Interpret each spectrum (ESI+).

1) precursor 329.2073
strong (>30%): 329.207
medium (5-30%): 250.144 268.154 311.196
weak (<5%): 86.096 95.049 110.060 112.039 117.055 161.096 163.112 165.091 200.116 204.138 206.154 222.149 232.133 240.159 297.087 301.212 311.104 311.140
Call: Ion formula probably C16H29N2O5+. RT 226 s.
Peaks: 329.207 = C16H29N2O5+ (precursor) | 311.196 = C16H27N2O4+ (loss of H2O) | 301.212 = C15H29N2O4+ (loss of CO) | 268.154 = C14H22NO4+ (loss of C2H7NO) | 250.144 = C14H20NO3+ (loss of C2H9NO2) | 240.159 = C13H22NO3+ (loss of C3H7NO2) | 232.133 = C14H18NO2+ (loss of C2H11NO3) | 222.149 = C13H20NO2+ (loss of C3H9NO3) | 206.154 = C13H20NO+ (loss of C3H9NO4) | 204.138 = C13H18NO+ (loss of C3H11NO4) | 165.091 = C10H13O2+ (loss of C6H16N2O3) | 163.112 = C11H15O+ (loss of C5H14N2O4) | 161.096 = C11H13O+ (loss of C5H16N2O4) | 117.055 = C5H9O3+ | 112.039 = C5H6NO2+ | 110.060 = C6H8NO+ | 95.049 = C6H7O+ | 86.096 = C5H12N+

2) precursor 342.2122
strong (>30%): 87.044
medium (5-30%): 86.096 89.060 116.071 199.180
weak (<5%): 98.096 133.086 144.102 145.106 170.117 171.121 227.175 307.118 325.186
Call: Ion C14H32NO8+, likely [M+NH4]+ of C14H28O8; structure open. Likely class: Organooxygen compounds. RT 244 s.
Peaks: 325.186 = C14H29O8+ (loss of NH3) | 89.060 = C4H9O2+ | 87.044 = C4H7O2+
Candidates for C14H28O8 [M+NH4]+, with the chance of each: formylmethyl hexaethylene glycol, O=CCOCCOCCOCCOCCOCCOCCO: 0.10 | CC(=O)OCCOCCOCCOCCOCCOCCO (in silico): 0.03 | not listed: 0.87

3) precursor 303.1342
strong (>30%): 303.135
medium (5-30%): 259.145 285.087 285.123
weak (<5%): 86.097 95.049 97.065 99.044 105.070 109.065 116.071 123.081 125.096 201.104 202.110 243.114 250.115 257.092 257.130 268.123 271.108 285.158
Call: The ion is C16H19N2O4+. RT 235 s.
Peaks: 303.135 = C16H19N2O4+ (precursor) | 285.123 = C16H17N2O3+ (loss of H2O) | 271.108 = C15H15N2O3+ (loss of CH4O) | 259.145 = C15H19N2O2+ (loss of CO2) | 257.092 = C14H13N2O3+ (loss of C2H6O) | 125.096 = C8H13O+ (loss of C8H6N2O3) | 116.071 = C5H10NO2+ (loss of C11H9NO2) | 109.065 = C7H9O+ (loss of C9H10N2O3) | 105.070 = C8H9+ (loss of C8H10N2O4) | 99.044 = C5H7O2+ | 97.065 = C6H9O+ | 95.049 = C6H7O+ | 86.097 = C5H12N+

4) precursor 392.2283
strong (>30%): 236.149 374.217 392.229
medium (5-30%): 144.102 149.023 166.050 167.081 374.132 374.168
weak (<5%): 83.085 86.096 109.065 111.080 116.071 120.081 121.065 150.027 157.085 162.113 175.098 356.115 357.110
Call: Ion formula probably C18H34NO8+. This ion alone may not settle the call. RT 237 s.
Peaks: 392.229 = C18H34NO8+ (precursor) | 374.217 = C18H32NO7+ (loss of H2O) | 236.149 = C10H22NO5+ (loss of C8H12O3) | 166.050 = C8H8NO3+ | 149.023 = C8H5O3+ | 144.102 = C7H14NO2+ | 120.081 = C8H10N+ | 116.071 = C5H10NO2+ | 111.080 = C7H11O+ | 109.065 = C7H9O+ | 86.096 = C5H12N+ | 83.085 = C6H11+

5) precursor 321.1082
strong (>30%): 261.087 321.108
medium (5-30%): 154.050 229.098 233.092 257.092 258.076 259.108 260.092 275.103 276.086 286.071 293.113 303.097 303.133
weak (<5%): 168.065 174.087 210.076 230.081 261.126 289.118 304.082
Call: The ion is C15H17N2O6+. RT 251 s.
Peaks: 321.108 = C15H17N2O6+ (precursor) | 304.082 = C15H14NO6+ (loss of NH3) | 303.097 = C15H15N2O5+ (loss of H2O) | 293.113 = C14H17N2O5+ (loss of CO) | 286.071 = C15H12NO5+ (loss of H2O + NH3) | 276.086 = C14H14NO5+ (loss of CH3NO) | 275.103 = C14H15N2O4+ (loss of CH2O2) | 261.087 = C13H13N2O4+ (loss of C2H4O2) | 260.092 = C14H14NO4+ (loss of CH3NO2) | 259.108 = C14H15N2O3+ (loss of CH2O3) | 258.076 = C14H12NO4+ (loss of CH5NO2) | 257.092 = C14H13N2O3+ (loss of CH2O2 + H2O) | 233.092 = C12H13N2O3+ (loss of C3H4O3) | 230.081 = C13H12NO3+ (loss of C2H5NO3) | 229.098 = C13H13N2O2+ (loss of C2H4O4) | 210.076 = C10H12NO4+ (loss of C5H5NO2) | 168.065 = C8H10NO3+ (loss of C7H7NO3) | 154.050 = C7H8NO3+ (loss of C8H9NO3)

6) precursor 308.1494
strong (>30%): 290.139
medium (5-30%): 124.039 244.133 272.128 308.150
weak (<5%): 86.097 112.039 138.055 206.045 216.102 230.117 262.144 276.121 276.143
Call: Ion C16H22NO5+, likely [M+H]+ of C16H21NO5; structure open. RT 247 s.
Peaks: 308.150 = C16H22NO5+ (precursor) | 290.139 = C16H20NO4+ (loss of H2O) | 272.128 = C16H18NO3+ (loss of 2 H2O) | 244.133 = C15H18NO2+ (loss of CH2O2 + H2O) | 138.055 = C7H8NO2+ (loss of C9H14O3) | 124.039 = C6H6NO2+ (loss of C10H16O3)

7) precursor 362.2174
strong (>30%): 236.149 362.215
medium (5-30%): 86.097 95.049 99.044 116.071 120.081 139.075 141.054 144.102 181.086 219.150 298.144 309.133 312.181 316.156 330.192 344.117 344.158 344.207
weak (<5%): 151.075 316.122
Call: Formula only (level 4): ion C17H32NO7+; adduct uncertain. RT 230 s.
Peaks: 362.215 = C17H32NO7+ (precursor) | 344.207 = C17H30NO6+ (loss of H2O) | 330.192 = C16H28NO6+ (loss of CH4O) | 312.181 = C16H26NO5+ (loss of CH6O2) | 236.149 = C10H22NO5+ (loss of C7H10O2) | 181.086 = C10H13O3+ (loss of C7H19NO4) | 151.075 = C9H11O2+ | 144.102 = C7H14NO2+ | 141.054 = C7H9O3+ | 139.075 = C8H11O2+ | 120.081 = C8H10N+ | 116.071 = C5H10NO2+ | 99.044 = C5H7O2+ | 95.049 = C6H7O+ | 86.097 = C5H12N+

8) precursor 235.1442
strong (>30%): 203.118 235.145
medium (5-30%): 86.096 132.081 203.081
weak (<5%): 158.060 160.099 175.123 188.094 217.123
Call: The ion is C13H19N2O2+. RT 245 s.
Peaks: 235.145 = C13H19N2O2+ (precursor) | 203.118 = C12H15N2O+ (loss of CH4O) | 132.081 = C9H10N+ (loss of C4H9NO2) | 86.096 = C5H12N+ (loss of C8H7NO2)

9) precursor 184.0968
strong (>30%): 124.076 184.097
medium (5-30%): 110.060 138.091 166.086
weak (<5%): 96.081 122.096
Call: Ion C9H14NO3+, likely [M+H]+ of C9H13NO3; structure open. RT 243 s.
Peaks: 184.097 = C9H14NO3+ (precursor) | 166.086 = C9H12NO2+ (loss of H2O) | 138.091 = C8H12NO+ (loss of CH2O2) | 124.076 = C7H10NO+ (loss of C2H4O2) | 110.060 = C6H8NO+ (loss of C3H6O2)
Candidates for C9H13NO3 [M+H]+, with the chance of each: CC1(C)OC(=O)C2C(=O)NCCC21: 0.07 | O=C(O)CC12CCCN1C(=O)CC2 (in silico): 0.04 | not listed: 0.89

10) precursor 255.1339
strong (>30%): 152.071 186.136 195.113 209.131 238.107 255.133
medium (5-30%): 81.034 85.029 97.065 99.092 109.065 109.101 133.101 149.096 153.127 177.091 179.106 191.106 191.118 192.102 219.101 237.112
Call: The ion is C12H19N2O4+. RT 231 s.
Peaks: 255.133 = C12H19N2O4+ (precursor) | 238.107 = C12H16NO4+ (loss of NH3) | 195.113 = C10H15N2O2+ (loss of C2H4O2) | 192.102 = C11H14NO2+ (loss of CH5NO2) | 191.118 = C11H15N2O+ (loss of CH2O2 + H2O) | 179.106 = C11H15O2+ (loss of CH4N2O2) | 177.091 = C11H13O2+ (loss of CH6N2O2) | 153.127 = C10H17O+ (loss of C2H2N2O3) | 152.071 = C8H10NO2+ (loss of C4H9NO2) | 149.096 = C10H13O+ (loss of C2H6N2O3) | 109.101 = C8H13+ (loss of C4H6N2O4) | 109.065 = C7H9O+ (loss of C5H10N2O3) | 99.092 = C5H11N2+ (loss of C7H8O4) | 97.065 = C6H9O+ (loss of C6H10N2O3) | 85.029 = C4H5O2+ (loss of C8H14N2O2) | 81.034 = C5H5O+ (loss of C7H14N2O3)
Candidates for C12H18N2O4 [M+H]+, with the chance of each: NCCCNC(Cc1ccc(O)c(O)c1)C(=O)O (in silico): 0.12 | not listed: 0.88

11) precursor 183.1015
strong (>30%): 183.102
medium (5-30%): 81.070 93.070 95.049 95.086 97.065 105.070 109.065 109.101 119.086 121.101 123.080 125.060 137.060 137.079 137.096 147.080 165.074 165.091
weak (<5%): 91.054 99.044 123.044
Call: The ion is C10H15O3+. RT 231 s.
Peaks: 183.102 = C10H15O3+ (precursor) | 165.091 = C10H13O2+ (loss of H2O) | 147.080 = C10H11O+ (loss of 2 H2O) | 137.096 = C9H13O+ (loss of CH2O2) | 137.060 = C8H9O2+ (loss of C2H6O) | 125.060 = C7H9O2+ (loss of C3H6O) | 123.044 = C7H7O2+ (loss of C3H8O) | 119.086 = C9H11+ (loss of CH2O2 + H2O) | 109.101 = C8H13+ (loss of C2H2O3) | 109.065 = C7H9O+ (loss of C3H6O2) | 105.070 = C8H9+ (loss of C2H6O3) | 99.044 = C5H7O2+ (loss of C5H8O) | 97.065 = C6H9O+ (loss of C4H6O2) | 95.086 = C7H11+ (loss of C3H4O3) | 95.049 = C6H7O+ (loss of C4H8O2) | 93.070 = C7H9+ (loss of C3H6O3) | 91.054 = C7H7+ (loss of C3H8O3) | 81.070 = C6H9+ (loss of C4H6O3)

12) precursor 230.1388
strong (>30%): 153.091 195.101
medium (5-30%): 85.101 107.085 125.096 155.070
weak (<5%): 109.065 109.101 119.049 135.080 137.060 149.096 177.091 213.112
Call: Ion C11H20NO4+, likely [M+NH4]+ of C11H16O4; structure open. RT 239 s.
Peaks: 213.112 = C11H17O4+ (loss of NH3) | 195.101 = C11H15O3+ (loss of H2O + NH3) | 177.091 = C11H13O2+ (loss of 2 H2O + NH3) | 155.070 = C8H11O3+ (loss of C3H9NO) | 153.091 = C9H13O2+ (loss of C2H7NO2) | 125.096 = C8H13O+ (loss of C3H7NO3) | 107.085 = C8H11+ (loss of C3H9NO4) | 85.101 = C6H13+ (loss of C5H7NO4)

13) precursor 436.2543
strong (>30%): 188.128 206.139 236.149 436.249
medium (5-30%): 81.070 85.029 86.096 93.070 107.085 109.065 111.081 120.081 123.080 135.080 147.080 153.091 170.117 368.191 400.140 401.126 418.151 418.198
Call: Ion formula probably C20H38NO9+. RT 245 s.
Peaks: 436.249 = C20H38NO9+ (precursor) | 368.191 = C15H30NO9+ (loss of C5H8) | 236.149 = C10H22NO5+ | 206.139 = C9H20NO4+ | 188.128 = C9H18NO3+ | 170.117 = C9H16NO2+ | 153.091 = C9H13O2+ | 147.080 = C10H11O+ | 120.081 = C8H10N+ | 111.081 = C7H11O+ | 109.065 = C7H9O+ | 107.085 = C8H11+ | 93.070 = C7H9+ | 86.096 = C5H12N+ | 85.029 = C4H5O2+ | 81.070 = C6H9+

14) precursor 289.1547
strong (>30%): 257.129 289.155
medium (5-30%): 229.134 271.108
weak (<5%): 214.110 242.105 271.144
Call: The ion is C16H21N2O3+. RT 234 s.
Peaks: 289.155 = C16H21N2O3+ (precursor) | 257.129 = C15H17N2O2+ (loss of CH4O) | 229.134 = C14H17N2O+ (loss of C2H4O2)

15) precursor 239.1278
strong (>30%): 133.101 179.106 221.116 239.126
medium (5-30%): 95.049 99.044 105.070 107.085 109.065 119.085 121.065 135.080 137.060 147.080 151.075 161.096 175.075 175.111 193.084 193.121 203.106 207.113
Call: The ion is C13H19O4+. RT 243 s.
Peaks: 239.126 = C13H19O4+ (precursor) | 221.116 = C13H17O3+ (loss of H2O) | 203.106 = C13H15O2+ (loss of 2 H2O) | 193.121 = C12H17O2+ (loss of CH2O2) | 179.106 = C11H15O2+ (loss of C2H4O2) | 175.111 = C12H15O+ (loss of CH2O2 + H2O) | 175.075 = C11H11O2+ (loss of C2H8O2) | 161.096 = C11H13O+ (loss of C2H6O3) | 151.075 = C9H11O2+ (loss of C4H8O2) | 147.080 = C10H11O+ (loss of C3H8O3) | 137.060 = C8H9O2+ (loss of C5H10O2) | 121.065 = C8H9O+ (loss of C5H10O3) | 119.085 = C9H11+ (loss of C4H8O4) | 109.065 = C7H9O+ (loss of C6H10O3) | 107.085 = C8H11+ (loss of C5H8O4) | 105.070 = C8H9+ (loss of C5H10O4) | 99.044 = C5H7O2+ (loss of C8H12O2) | 95.049 = C6H7O+ (loss of C7H12O3)

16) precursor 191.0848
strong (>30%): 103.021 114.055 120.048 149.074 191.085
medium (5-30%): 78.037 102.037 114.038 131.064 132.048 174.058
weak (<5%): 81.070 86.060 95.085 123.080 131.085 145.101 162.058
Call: The ion is C7H15N2O2S+. Likely class: Carboxylic acids and derivatives. RT 227 s.
Peaks: 191.085 = C7H15N2O2S+ (precursor) | 174.058 = C7H12NO2S+ (loss of NH3) | 149.074 = C5H13N2OS+ (loss of C2H2O) | 132.048 = C5H10NOS+ (loss of C2H5NO) | 131.064 = C5H11N2S+ (loss of C2H4O2) | 120.048 = C4H10NOS+ (loss of C3H5NO) | 114.055 = C5H8NO2+ (loss of C2H7NS) | 114.038 = C5H8NS+ (loss of C2H7NO2) | 103.021 = C4H7OS+ (loss of C3H8N2O) | 102.037 = C4H8NS+ (loss of C3H7NO2) | 95.085 = C7H11+ (loss of H4N2O2S) | 78.037 = C2H8NS+ (loss of C5H7NO2)

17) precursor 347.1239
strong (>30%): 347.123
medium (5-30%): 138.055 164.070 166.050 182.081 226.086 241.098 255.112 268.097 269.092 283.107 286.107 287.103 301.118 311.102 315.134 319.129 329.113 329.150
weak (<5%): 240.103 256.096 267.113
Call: The ion is C17H19N2O6+. RT 226 s.
Peaks: 347.123 = C17H19N2O6+ (precursor) | 329.113 = C17H17N2O5+ (loss of H2O) | 319.129 = C16H19N2O5+ (loss of CO) | 311.102 = C17H15N2O4+ (loss of 2 H2O) | 301.118 = C16H17N2O4+ (loss of CH2O2) | 287.103 = C15H15N2O4+ (loss of C2H4O2) | 286.107 = C16H16NO4+ (loss of CH3NO2) | 283.107 = C16H15N2O3+ (loss of CH2O2 + H2O) | 269.092 = C15H13N2O3+ (loss of C2H6O3) | 268.097 = C16H14NO3+ (loss of CH5NO3) | 267.113 = C16H15N2O2+ (loss of CH4O4) | 256.096 = C15H14NO3+ (loss of C2H5NO3) | 255.112 = C15H15N2O2+ (loss of C2H4O4) | 241.098 = C14H13N2O2+ (loss of C3H6O4) | 240.103 = C15H14NO2+ (loss of C2H5NO4) | 226.086 = C14H12NO2+ (loss of C3H7NO4) | 182.081 = C9H12NO3+ (loss of C8H7NO3) | 166.050 = C8H8NO3+ (loss of C9H11NO3) | 164.070 = C9H10NO2+ (loss of C8H9NO4) | 138.055 = C7H8NO2+

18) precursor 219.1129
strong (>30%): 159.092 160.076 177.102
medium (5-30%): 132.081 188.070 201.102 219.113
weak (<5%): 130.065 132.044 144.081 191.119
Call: Ion C12H15N2O2+, likely [M+H]+ of C12H14N2O2; structure open. Likely class: Indoles and derivatives. RT 238 s.
Peaks: 219.113 = C12H15N2O2+ (precursor) | 201.102 = C12H13N2O+ (loss of H2O) | 188.070 = C11H10NO2+ (loss of CH5N) | 177.102 = C10H13N2O+ (loss of C2H2O) | 160.076 = C10H10NO+ (loss of C2H5NO) | 159.092 = C10H11N2+ (loss of C2H4O2) | 132.081 = C9H10N+ (loss of C3H5NO2)
Candidates for C12H14N2O2 [M+H]+, with the chance of each: N-Acetylserotonin, CC(=O)NCCc1c[nH]c2ccc(O)cc12: 0.11 | 3a-acetoxyl-1,2,3,3a,8,8a-hexahydropyrrolo-[2,3-b]indol, CC(=O)OC12CCNC1Nc1ccccc12: 0.03 | not listed: 0.86

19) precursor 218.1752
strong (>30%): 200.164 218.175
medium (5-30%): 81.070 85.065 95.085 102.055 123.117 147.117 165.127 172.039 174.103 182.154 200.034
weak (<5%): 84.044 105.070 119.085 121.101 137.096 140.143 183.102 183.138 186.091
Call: Ion C11H24NO3+, likely [M+H]+ of C11H23NO3; structure open. RT 245 s.
Peaks: 218.175 = C11H24NO3+ (precursor) | 200.164 = C11H22NO2+ (loss of H2O) | 183.138 = C11H19O2+ (loss of H2O + NH3) | 182.154 = C11H20NO+ (loss of 2 H2O) | 165.127 = C11H17O+ (loss of 2 H2O + NH3) | 147.117 = C11H15+ (loss of H9NO3) | 140.143 = C9H18N+ (loss of C2H6O3) | 137.096 = C9H13O+ (loss of C2H11NO2) | 123.117 = C9H15+ (loss of C2H9NO3) | 119.085 = C9H11+ (loss of C2H13NO3) | 105.070 = C8H9+ (loss of C3H15NO3) | 102.055 = C4H8NO2+ (loss of C7H16O) | 95.085 = C7H11+ (loss of C4H13NO3) | 85.065 = C5H9O+ (loss of C6H15NO2) | 84.044 = C4H6NO+ (loss of C7H18O2) | 81.070 = C6H9+ (loss of C5H15NO3)
Candidates for C11H23NO3 [M+H]+, with the chance of each: 11-amino-10-hydroxyundecanoic acid, NCC(O)CCCCCCCCC(=O)O: 0.07 | 11-amino-6-hydroxyundecanoic acid, NCCCCCC(O)CCCCC(=O)O: 0.04 | not listed: 0.89

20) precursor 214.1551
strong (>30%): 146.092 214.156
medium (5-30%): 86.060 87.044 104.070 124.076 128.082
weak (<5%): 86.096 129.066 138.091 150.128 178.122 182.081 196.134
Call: Ion C10H20N3O2+, likely [M+H]+ of C10H19N3O2; structure open. RT 235 s.
Peaks: 214.156 = C10H20N3O2+ (precursor) | 146.092 = C5H12N3O2+ (loss of C5H8) | 138.091 = C8H12NO+ (loss of C2H8N2O) | 128.082 = C5H10N3O+ (loss of C5H10O) | 124.076 = C7H10NO+ (loss of C3H10N2O) | 104.070 = C4H10NO2+ (loss of C6H10N2) | 87.044 = C4H7O2+ (loss of C6H13N3) | 86.060 = C4H8NO+ (loss of C6H12N2O)
Candidates for C10H19N3O2 [M+H]+, with the chance of each: CC(C)=CCNC(N)=NCCCC(=O)O: 0.21 | N-(3-carboxypropyl)-N-(3-methyl-2-butenyl) guanidine, CC(C)=CCN(CCCC(=O)O)C(=N)N: 0.10 | CC(C)=CCOC(=O)CCCN=C(N)N (in silico): 0.06 | not listed: 0.63

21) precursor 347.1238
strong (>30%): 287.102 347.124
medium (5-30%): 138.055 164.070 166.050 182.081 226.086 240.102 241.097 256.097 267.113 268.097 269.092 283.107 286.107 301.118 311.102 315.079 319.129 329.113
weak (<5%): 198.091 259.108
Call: Ion C17H19N2O6+, likely [M+H]+ of C17H18N2O6; structure open. RT 248 s.
Peaks: 347.124 = C17H19N2O6+ (precursor) | 329.113 = C17H17N2O5+ (loss of H2O) | 319.129 = C16H19N2O5+ (loss of CO) | 311.102 = C17H15N2O4+ (loss of 2 H2O) | 301.118 = C16H17N2O4+ (loss of CH2O2) | 287.102 = C15H15N2O4+ (loss of C2H4O2) | 286.107 = C16H16NO4+ (loss of CH3NO2) | 283.107 = C16H15N2O3+ (loss of CH2O2 + H2O) | 269.092 = C15H13N2O3+ (loss of C2H6O3) | 268.097 = C16H14NO3+ (loss of CH5NO3) | 267.113 = C16H15N2O2+ (loss of CH4O4) | 259.108 = C14H15N2O3+ (loss of C3H4O3) | 256.097 = C15H14NO3+ (loss of C2H5NO3) | 241.097 = C14H13N2O2+ (loss of C3H6O4) | 240.102 = C15H14NO2+ (loss of C2H5NO4) | 226.086 = C14H12NO2+ (loss of C3H7NO4) | 198.091 = C13H12NO+ (loss of C4H7NO5) | 182.081 = C9H12NO3+ (loss of C8H7NO3) | 166.050 = C8H8NO3+ (loss of C9H11NO3) | 164.070 = C9H10NO2+ (loss of C8H9NO4) | 138.055 = C7H8NO2+

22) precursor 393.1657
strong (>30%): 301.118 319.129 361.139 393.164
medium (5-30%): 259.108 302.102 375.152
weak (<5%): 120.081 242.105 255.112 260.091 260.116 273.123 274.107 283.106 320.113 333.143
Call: Ion formula probably C19H25N2O7+. RT 228 s.
Peaks: 393.164 = C19H25N2O7+ (precursor) | 361.139 = C18H21N2O6+ (loss of CH4O) | 319.129 = C16H19N2O5+ (loss of C3H6O2) | 302.102 = C16H16NO5+ (loss of C3H9NO2) | 301.118 = C16H17N2O4+ (loss of C3H8O3) | 260.091 = C14H14NO4+ (loss of C5H11NO3) | 259.108 = C14H15N2O3+ (loss of C5H10O4)

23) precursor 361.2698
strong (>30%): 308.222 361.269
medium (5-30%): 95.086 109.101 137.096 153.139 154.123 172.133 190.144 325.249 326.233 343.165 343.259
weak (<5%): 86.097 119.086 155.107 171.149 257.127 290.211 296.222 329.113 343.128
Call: Ion C18H37N2O5+, likely [M+H]+ of C18H36N2O5; structure open. RT 240 s.
Peaks: 361.269 = C18H37N2O5+ (precursor) | 343.259 = C18H35N2O4+ (loss of H2O) | 326.233 = C18H32NO4+ (loss of H2O + NH3) | 325.249 = C18H33N2O3+ (loss of 2 H2O) | 308.222 = C18H30NO3+ (loss of 2 H2O + NH3) | 296.222 = C17H30NO3+ (loss of CH7NO2) | 290.211 = C18H28NO2+ (loss of H9NO3) | 190.144 = C9H20NO3+ (loss of C9H17NO2) | 172.133 = C9H18NO2+ (loss of C9H19NO3) | 171.149 = C9H19N2O+ (loss of C9H18O4) | 155.107 = C9H15O2+ | 154.123 = C9H16NO+ | 153.139 = C9H17N2+ | 137.096 = C9H13O+ | 119.086 = C9H11+ | 109.101 = C8H13+ | 95.086 = C7H11+ | 86.097 = C5H12N+

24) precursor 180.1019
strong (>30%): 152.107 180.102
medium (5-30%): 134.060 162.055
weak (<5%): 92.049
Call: Best structure, with high confidence: fusaric acid, CCCCc1ccc(C(=O)O)nc1 (C10H13NO2, [M+H]+). Likely class: Pyridines and derivatives. RT 238 s.
Peaks: 180.102 = C10H14NO2+ (precursor) | 152.107 = C9H14NO+ (loss of CO) | 134.060 = C8H8NO+ (loss of C2H6O)
Candidates for C10H13NO2 [M+H]+, with the chance of each: fusaric acid, CCCCc1ccc(C(=O)O)nc1: 0.95 | not listed: 0.05

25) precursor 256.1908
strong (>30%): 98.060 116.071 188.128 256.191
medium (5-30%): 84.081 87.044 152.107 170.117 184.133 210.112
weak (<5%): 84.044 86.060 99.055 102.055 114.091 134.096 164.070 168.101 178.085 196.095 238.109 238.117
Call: The ion is C14H26NO3+. RT 250 s.
Peaks: 256.191 = C14H26NO3+ (precursor) | 188.128 = C9H18NO3+ (loss of C5H8) | 184.133 = C10H18NO2+ (loss of C4H8O) | 170.117 = C9H16NO2+ (loss of C5H10O) | 152.107 = C9H14NO+ (loss of C5H12O2) | 116.071 = C5H10NO2+ (loss of C9H16O) | 114.091 = C6H12NO+ (loss of C8H14O2) | 98.060 = C5H8NO+ (loss of C9H18O2) | 87.044 = C4H7O2+ (loss of C10H19NO) | 84.081 = C5H10N+ (loss of C9H16O3)

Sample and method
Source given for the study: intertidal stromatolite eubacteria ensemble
MS platform: Q Exactive
Sample metadata: method: C18 reverse phase, positive ESI, Q Exactive; setting: stromatolite barrage pool; extract: methanol (100%); site: S7; material: pool water (dissolved organic matter)
Title: South African (Nov 2018) stromatolites Dissolved Organic Matter analysis of Schoenmakerskop barrage pool
Repository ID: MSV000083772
